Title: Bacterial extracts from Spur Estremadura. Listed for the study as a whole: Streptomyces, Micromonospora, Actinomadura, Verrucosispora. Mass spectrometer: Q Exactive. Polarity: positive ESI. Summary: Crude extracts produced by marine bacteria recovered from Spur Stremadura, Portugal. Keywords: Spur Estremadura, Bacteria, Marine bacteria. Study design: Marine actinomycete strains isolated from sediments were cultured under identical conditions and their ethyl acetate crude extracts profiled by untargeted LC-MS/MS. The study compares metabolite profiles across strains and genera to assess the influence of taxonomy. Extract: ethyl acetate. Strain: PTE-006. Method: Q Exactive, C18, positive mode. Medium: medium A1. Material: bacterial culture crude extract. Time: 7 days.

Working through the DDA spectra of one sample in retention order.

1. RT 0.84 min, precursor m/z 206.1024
87.0445:100[C4H7O2+] 100.0760:15[C5H10NO+] 118.0864:42[C5H12NO2+] 128.0706:4[C6H10NO2+] 128.9506:4 142.0694:5 146.0810:71[C6H12NO3+] 146.1172:5 164.0921:4 206.1018:21[C8H16NO5+ precursor]
ID: C8H16NO5+; most likely C8H15NO5 as [M+H]+. No structure assigned. Likely class: Carboxylic acids and derivatives.

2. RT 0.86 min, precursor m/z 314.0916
97.0288:38[C5H5O2+] 136.0618:100[C5H6N5+] 143.0162:3[C6H7O2S+] 164.0568:3[C6H6N5O+] 174.1127:4 178.0720:3[C7H8N5O+] 232.1352:5 273.0165:2 296.0808:4 314.0908:8[C11H16N5O4S+ precursor]
ID: C11H15N5O4S, [M+H]+: 5'-Deoxy-5'-(methylsulfinyl)adenosine or an isomer (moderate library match). CS(=O)CC1OC(n2cnc3c(N)ncnc32)C(O)C1O

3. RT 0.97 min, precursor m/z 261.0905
86.0606:5[C4H8NO+] 120.0809:12[C8H10N+] 141.0659:8[C6H9N2O2+] 197.0920:100[C9H13N2O3+] 243.0792:2 261.0907:7[C10H17N2O4S+ precursor]
ID: C10H17N2O4S+; most likely C10H16N2O4S as [M+H]+. No structure assigned. Likely class: Carboxylic acids and derivatives.

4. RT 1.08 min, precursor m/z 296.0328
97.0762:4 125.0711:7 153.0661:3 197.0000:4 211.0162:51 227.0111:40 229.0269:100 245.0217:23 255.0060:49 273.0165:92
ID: Not annotated.

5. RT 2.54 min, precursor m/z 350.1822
90.9771:21 98.9845:4 147.0914:3 150.0774:100[C6H8N5+] 218.1402:58[C11H16N5+] 281.9032:3 282.1192:9[C11H16N5O4+] 350.1833:18[C16H24N5O4+ precursor]
ID: C16H24N5O4+; most likely C16H23N5O4 as [M+H]+. No structure assigned.
Ranked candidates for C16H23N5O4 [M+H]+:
CC(C)=CCN(C)c1ncnc2c1ncn2C1OC(CO)C(O)C1O (in silico) 0.19
not listed 0.81

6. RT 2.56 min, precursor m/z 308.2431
81.0704:3 98.0968:80[C6H12N+] 100.1126:4[C6H14N+] 116.1072:8[C6H14NO+] 156.1379:4[C9H18NO+] 174.1488:56[C9H20NO2+] 232.1903:13[C12H26NO3+] 266.8719:3 306.3711:2 308.2429:100[C15H34NO5+ precursor]
ID: C15H34NO5+; most likely C15H33NO5 as [M+H]+. No structure assigned. Likely class: Organooxygen compounds.

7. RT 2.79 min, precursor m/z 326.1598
87.0446:6[C4H7O2+] 149.0233:20[C8H5O3+] 174.1122:5[C8H16NO3+] 193.0497:18[C10H9O4+] 237.0754:9[C12H13O5+] 255.0860:14[C12H15O6+] 281.1018:100[C14H17O6+] 326.1596:85[C16H24NO6+ precursor]
ID: Ion formula C16H24NO6+; adduct and structure open.

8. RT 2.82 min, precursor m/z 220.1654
80.0500:6[C5H6N+] 87.0446:11[C4H7O2+] 88.0481:3 89.0488:3 97.0764:27[C5H9N2+] 115.0868:46[C5H11N2O+] 133.0972:14[C5H13N2O2+] 167.1061:4 175.1077:100[C7H15N2O3+] 176.9717:3
ID: Ion formula C9H22N3O3+; adduct and structure open.

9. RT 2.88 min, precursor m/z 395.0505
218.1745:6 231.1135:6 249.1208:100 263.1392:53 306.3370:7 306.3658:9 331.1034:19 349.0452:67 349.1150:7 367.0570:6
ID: Unassigned.

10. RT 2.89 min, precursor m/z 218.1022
87.0445:100[C4H7O2+] 116.0708:10[C5H10NO2+] 158.0811:31[C7H12NO3+]
ID: C9H16NO5+; most likely C9H15NO5 as [M+H]+. No structure assigned. Likely class: Carboxylic acids and derivatives.
Ranked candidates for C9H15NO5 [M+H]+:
CC(=O)OCCN1CC(O)CC1C(=O)O (in silico) 0.07
2-[2-acetyloxyethyl(formyl)amino]ethyl acetate, CC(=O)OCCN(C=O)CCOC(C)=O 0.04
not listed 0.89

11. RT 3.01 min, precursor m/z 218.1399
84.0813:3 87.0445:17 133.0510:4[C6H5N4+] 150.0774:100[C6H8N5+] 158.0811:5 158.1174:2 162.0771:2 218.1399:37[C11H16N5+ precursor]
ID: C11H16N5+; most likely C11H15N5 as [M+H]+. No structure assigned.
Ranked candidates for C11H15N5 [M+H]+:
7-methyl-N-(3-methylbut-2-enyl)purin-6-amine, CC(C)=CCNc1ncnc2ncn(C)c12 0.26
9-methyl-N-(3-methylbut-2-enyl)purin-6-amine, CC(C)=CCNc1ncnc2c1ncn2C 0.23
not listed 0.51

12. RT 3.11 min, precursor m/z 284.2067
75.0447:61[C3H7O2+] 89.0602:15[C4H9O2+] 99.0808:17[C6H11O+] 113.0599:15[C6H9O2+] 115.0756:42[C6H11O2+] 117.0912:13[C6H13O2+] 133.0859:100[C6H13O3+] 173.1172:25[C9H17O3+] 191.1277:32[C9H19O4+] 267.1799:99[C12H27O6+]
ID: C12H30NO6+; most likely C12H26O6 as [M+NH4]+. No structure assigned.
Ranked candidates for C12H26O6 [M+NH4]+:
3-[2,3-bis(3-hydroxypropoxy)propoxy]propan-1-ol, OCCCOCC(COCCCO)OCCCO 0.23
1-[2,3-bis(2-hydroxypropoxy)propoxy]propan-2-ol, CC(O)COCC(COCC(C)O)OCC(C)O 0.10
not listed 0.67

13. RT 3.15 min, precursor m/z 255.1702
91.0546:3 119.0493:4 151.0752:100[C9H11O2+] 168.1017:17[C9H14NO2+] 193.0858:3 210.1122:61[C11H16NO3+]
ID: C13H23N2O3+; most likely C13H19NO3 as [M+NH4]+. No structure assigned.
Ranked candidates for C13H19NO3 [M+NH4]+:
CCCC(=O)NCCc1ccc(O)c(OC)c1 (in silico) 0.15
COc1cc(CCNC(=O)C(C)C)ccc1O (in silico) 0.06
not listed 0.79

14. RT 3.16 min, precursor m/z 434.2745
87.0446:100[C4H7O2+] 88.0762:7[C4H10NO+] 132.1019:7[C6H14NO2+] 174.1124:92[C8H16NO3+] 225.1484:8[C13H21O3+] 269.1745:14[C15H25O4+] 356.2430:13[C19H34NO5+] 398.2537:10[C21H36NO6+] 416.2643:23[C21H38NO7+] 434.2747:52[C21H40NO8+ precursor]
ID: C21H40NO8+; most likely C21H39NO8 as [M+H]+. No structure assigned.

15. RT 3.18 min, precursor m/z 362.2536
88.0761:4 114.0916:7[C6H12NO+] 132.1019:100[C6H14NO2+] 177.1270:2 239.1637:7 344.2427:38[C18H34NO5+] 362.2533:43[C18H36NO6+ precursor]
ID: Best ion formula, uncertain: C18H36NO6+.

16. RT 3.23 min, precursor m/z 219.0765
120.0809:35[C8H10N+] 146.0963:4 160.0756:7[C10H10NO+] 162.0548:7[C9H8NO2+] 167.0299:5 176.0355:5 191.0813:15[C10H11N2O2+] 191.1174:5 201.0655:5[C11H9N2O2+] 219.0763:100[C11H11N2O3+ precursor]
ID: C11H11N2O3+; most likely C11H10N2O3 as [M+H]+. No structure assigned.
Ranked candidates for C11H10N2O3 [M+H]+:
7-amino-2,6-dimethylisoquinoline-3,5,8-trione, CC1=C(N)C(=O)c2cn(C)c(=O)cc2C1=O 0.39
not listed 0.61

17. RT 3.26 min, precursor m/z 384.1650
87.0445:27[C4H7O2+] 88.0762:100[C4H10NO+] 131.0702:3 132.1019:29[C6H14NO2+] 384.1649:30[C18H26NO8+ precursor]
ID: Best ion formula, uncertain: C18H26NO8+. Likely class: Benzene and substituted derivatives.

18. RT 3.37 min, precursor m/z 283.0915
102.0553:18[C4H8NO2+] 120.0657:11[C4H10NO3+] 126.0549:3[C6H8NO2+] 136.0393:100[C7H6NO2+] 154.0498:17[C7H8NO3+] 164.0341:96[C8H6NO3+] 182.0447:20[C8H8NO4+] 237.0868:15[C11H13N2O4+] 265.0818:9[C12H13N2O5+] 283.0890:4
ID: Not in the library, but it fragments like methyl 2-[(3-formamido-2-hydroxybenzoyl)amino]-3-hydroxybutanoate (COC(=O)C(NC(=O)c1cccc(NC=O)c1O)C(C)O) offset by -14.0157 = -CH2. Likely C12H14N2O6, observed as [M+H]+. The link is tentative.

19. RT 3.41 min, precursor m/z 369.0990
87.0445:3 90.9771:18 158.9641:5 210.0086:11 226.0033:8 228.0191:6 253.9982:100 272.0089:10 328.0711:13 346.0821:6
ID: Unknown.

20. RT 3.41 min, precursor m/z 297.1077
102.0553:6[C4H8NO2+] 136.0393:98[C7H6NO2+] 154.0497:16[C7H8NO3+] 160.0392:20[C9H6NO2+] 178.0498:100[C9H8NO3+] 196.0604:22[C9H10NO4+] 232.9279:5 237.0846:6 261.0874:5[C13H13N2O4+] 279.0972:16[C13H15N2O5+]
ID: C13H17N2O6+; most likely C13H16N2O6 as [M+H]+. No structure assigned. Likely class: Benzene and substituted derivatives.
Ranked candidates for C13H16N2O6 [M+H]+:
CC(=O)Nc1cccc(C(=O)NC(C(=O)O)C(C)O)c1O (in silico) 0.12
not listed 0.88

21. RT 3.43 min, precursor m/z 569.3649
84.0812:14[C5H10N+] 86.0970:17[C5H12N+] 100.0396:26[C4H6NO2+] 167.1178:15[C9H15N2O+] 168.1018:62[C9H14NO2+] 183.1134:8[C9H15N2O2+] 185.1283:23[C9H17N2O2+] 267.1336:23[C13H19N2O4+] 369.2512:9 569.3662:100[C27H49N6O7+ precursor]
ID: C27H49N6O7+; most likely C27H48N6O7 as [M+H]+. No structure assigned.

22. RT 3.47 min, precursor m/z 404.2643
87.0446:100[C4H7O2+] 88.0762:10[C4H10NO+] 132.1020:5[C6H14NO2+] 174.1124:96[C8H16NO3+] 177.1272:4[C12H17O+] 233.1257:10 239.1639:15[C14H23O3+] 326.2325:9[C18H32NO4+] 386.2535:73[C20H36NO6+] 404.2645:32[C20H38NO7+ precursor]
ID: Best ion formula, uncertain: C20H38NO7+.

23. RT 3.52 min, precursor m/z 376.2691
88.0762:4 98.9846:8 114.0916:7[C6H12NO+] 132.1020:100[C6H14NO2+] 149.1323:2 165.0182:3 253.1795:6 358.2586:49[C19H36NO5+] 376.2692:30[C19H38NO6+ precursor]
ID: Best ion formula, uncertain: C19H38NO6+.

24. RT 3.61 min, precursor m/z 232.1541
87.0445:9[C4H7O2+] 93.0703:68[C7H9+] 111.0807:7[C7H11O+] 133.1012:77[C10H13+] 137.0960:15[C9H13O+] 151.1116:38[C10H15O+] 169.1223:7[C10H17O2+] 179.1066:62[C11H15O2+] 197.1171:100[C11H17O3+] 215.1277:60[C11H19O4+]
ID: C11H22NO4+; most likely C11H18O4 as [M+NH4]+. No structure assigned.

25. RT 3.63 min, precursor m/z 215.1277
93.0703:100[C7H9+] 95.0859:8[C7H11+] 109.1015:8[C8H13+] 111.0807:7[C7H11O+] 133.1012:75[C10H13+] 137.0961:15[C9H13O+] 151.1117:35[C10H15O+] 179.1066:35[C11H15O2+] 197.1171:33[C11H17O3+] 215.1276:8[C11H19O4+ precursor]
ID: Ion formula C11H19O4+; adduct and structure open. Possibly an in-source product of 24.

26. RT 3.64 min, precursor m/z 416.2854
87.0445:20[C4H7O2+] 89.0602:100[C4H9O2+] 103.0760:7[C5H11O2+] 133.0860:72[C6H13O3+] 174.1133:6[C8H16NO3+] 177.1121:25[C8H17O4+] 320.2220:34 348.2085:18 398.2549:5 399.2585:13[C18H39O9+]
ID: C18H42NO9+; most likely C18H38O9 as [M+NH4]+. No structure assigned. Likely class: Organooxygen compounds.
Ranked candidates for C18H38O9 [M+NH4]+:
CC(O)COC(C)COCCOCCOCCOCCOCCOCCO (in silico) 0.13
COCCOCCOCCOCCOCCOCCOCCOCCCO 0.05
COCCOCCOCCOCCOCCOCCOCCOCCOC 0.05
CC(CO)OCC(C)OCCOCCOCCOCCOCCOCCO (in silico) 0.03
not listed 0.74

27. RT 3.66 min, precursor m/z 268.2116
86.0969:3 99.0809:4[C6H11O+] 115.0756:5[C6H11O2+] 117.0912:100[C6H13O2+] 135.1015:3 160.0793:3 175.1328:24[C9H19O3+] 227.1391:6 233.1745:5[C12H25O4+] 251.1851:78[C12H27O5+]
ID: C12H30NO5+; most likely C12H26O5 as [M+NH4]+. No structure assigned. Likely class: Organooxygen compounds.
Ranked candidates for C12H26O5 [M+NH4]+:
3-[3-[3-(3-hydroxypropoxy)propoxy]propoxy]propan-1-ol, OCCCOCCCOCCCOCCCO 0.22
CC(O)COCC(C)OC(C)COCC(C)O 0.10
CC(O)COC(C)COCC(C)OCC(C)O 0.03
not listed 0.65

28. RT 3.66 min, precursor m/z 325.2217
75.0447:83[C3H7O2+] 97.0652:19[C6H9O+] 99.0808:25[C6H11O+] 113.0600:25[C6H9O2+] 115.0756:59[C6H11O2+] 117.0912:27[C6H13O2+] 133.0860:100[C6H13O3+] 173.1172:32[C9H17O3+] 191.1277:29[C9H19O4+] 325.2208:27[C15H33O7+ precursor]
ID: C15H33O7+; most likely C15H32O7 as [M+H]+. No structure assigned.
Ranked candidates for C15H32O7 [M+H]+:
CC(O)COCC(COCC(C)OCC(C)O)OCC(C)O 0.12
CC(O)COC(C)COCC(O)COC(C)COC(C)CO 0.05
not listed 0.83

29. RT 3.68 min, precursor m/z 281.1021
89.0602:24[C4H9O2+] 96.0451:2 133.0861:8[C6H13O3+] 149.0233:40[C8H5O3+] 193.0495:100[C10H9O4+] 204.1832:2 222.1943:2 236.1277:2 263.2128:5 281.1023:24[C14H17O6+ precursor]
ID: Ion formula C14H17O6+; adduct and structure open.
Ranked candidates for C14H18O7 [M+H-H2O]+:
2-[2-[2-(2-hydroxyethoxy)ethoxy]ethoxycarbonyl]benzoic acid, O=C(O)c1ccccc1C(=O)OCCOCCOCCO 0.30
4-[2-[2-(2-hydroxyethoxy)ethoxy]ethoxycarbonyl]benzoic acid, O=C(O)c1ccc(C(=O)OCCOCCOCCO)cc1 0.05
O=C(OCCO)c1ccccc1C(=O)OCCOCCO (in silico) 0.04
not listed 0.61

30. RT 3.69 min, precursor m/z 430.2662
87.0446:100[C4H7O2+] 89.0602:13[C4H9O2+] 133.0859:10[C6H13O3+] 177.1125:2 214.0753:5 216.1236:3 219.1243:2 298.1326:6 370.2211:2 413.2365:4
ID: C18H40NO10+; most likely C18H36O10 as [M+NH4]+. No structure assigned.
Ranked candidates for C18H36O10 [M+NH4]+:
CC(=O)OCCOCCOCCOCCOCCOCCOCCOCCO (in silico) 0.19
OCCOCCOCCOC=COCCOCCOCCOCCOCCO 0.04
not listed 0.77

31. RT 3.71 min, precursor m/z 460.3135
87.0446:14[C4H7O2+] 89.0602:100[C4H9O2+] 103.0757:4 133.0859:71[C6H13O3+] 147.1013:4 175.0972:3 177.1122:16[C8H17O4+] 221.1379:4 358.2552:23 443.2836:7
ID: C20H46NO10+; most likely C20H42O10 as [M+NH4]+. No structure assigned.
Ranked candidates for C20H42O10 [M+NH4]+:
CC(O)COC(C)COCCOCCOCCOCCOCCOCCOCCO (in silico) 0.09
CC(CO)OCC(C)OCCOCCOCCOCCOCCOCCOCCO (in silico) 0.06
not listed 0.85

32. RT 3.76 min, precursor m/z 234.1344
87.0445:17[C4H7O2+] 111.0443:19[C6H7O2+] 129.0546:5[C6H9O3+] 149.1073:22 155.0701:31[C8H11O3+] 173.0808:44[C8H13O4+] 174.1125:4[C8H16NO3+] 199.0963:6[C10H15O4+] 199.1325:5 217.1070:100[C10H17O5+]
ID: Ion formula C10H20NO5+; adduct and structure open.

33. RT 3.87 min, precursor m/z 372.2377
87.0446:83[C4H7O2+] 88.0761:9[C4H10NO+] 98.9846:14 130.0864:100[C6H12NO2+] 148.0969:5[C6H14NO3+] 197.1536:13[C12H21O2+] 225.1485:11[C13H21O3+] 269.1751:8[C15H25O4+] 312.2169:23[C17H30NO4+] 372.2380:90[C19H34NO6+ precursor]
ID: C19H34NO6+; most likely C19H33NO6 as [M+H]+. No structure assigned. Likely class: Carboxylic acids and derivatives.

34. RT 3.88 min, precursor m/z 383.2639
75.0447:75[C3H7O2+] 97.0652:23[C6H9O+] 99.0808:31[C6H11O+] 113.0600:37[C6H9O2+] 115.0756:82[C6H11O2+] 117.0912:26[C6H13O2+] 133.0860:100[C6H13O3+] 173.1172:51[C9H17O3+] 191.1278:45[C9H19O4+] 383.2645:15[C18H39O8+ precursor]
ID: C18H39O8+; most likely C18H38O8 as [M+H]+. No structure assigned. Likely class: Organooxygen compounds.

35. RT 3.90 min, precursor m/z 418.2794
87.0446:100[C4H7O2+] 88.0762:8[C4H10NO+] 132.1020:9[C6H14NO2+] 149.1324:4 174.1124:84[C8H16NO3+] 253.1796:9[C15H25O3+] 271.1903:4 358.2584:11[C19H36NO5+] 400.2691:10[C21H38NO6+] 418.2795:61[C21H40NO7+ precursor]
ID: C21H40NO7+; most likely C21H39NO7 as [M+H]+. No structure assigned.

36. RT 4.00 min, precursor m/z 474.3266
87.0446:13[C4H7O2+] 89.0602:100[C4H9O2+] 103.0755:7[C5H11O2+] 131.0704:5[C6H11O3+] 133.0860:66[C6H13O3+] 149.0233:5[C8H5O3+] 177.1122:17[C8H17O4+] 193.0495:6[C10H9O4+] 406.2491:24 457.2979:5
ID: C21H48NO10+; most likely C21H44O10 as [M+NH4]+. No structure assigned. Likely class: Organooxygen compounds.
Ranked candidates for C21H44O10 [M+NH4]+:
CCOCCOCCOCCOCCOCCOCCOCCOCCOCCOC 0.12
not listed 0.88

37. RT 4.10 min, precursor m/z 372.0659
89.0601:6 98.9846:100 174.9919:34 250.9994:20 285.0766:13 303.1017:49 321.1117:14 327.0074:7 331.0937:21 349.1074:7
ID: Unknown.

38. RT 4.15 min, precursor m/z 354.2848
87.0445:4 99.0809:5[C6H11O+] 101.0964:3 115.0755:8[C6H11O2+] 117.0912:100[C6H13O2+] 175.1328:44[C9H19O3+] 193.1429:3 233.1741:10 248.8994:3 309.2268:69[C15H33O6+]
ID: C17H40NO6+; most likely C17H36O6 as [M+NH4]+. No structure assigned.
Ranked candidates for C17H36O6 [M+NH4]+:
CCOCC(C)OCC(C)OCC(C)OCC(C)OCC(C)O 0.43
CCOC(C)COC(C)COC(C)COC(C)COC(C)CO 0.11
CCOCCCOCCCOCCCOCCCOCCCO (in silico) 0.03
not listed 0.43
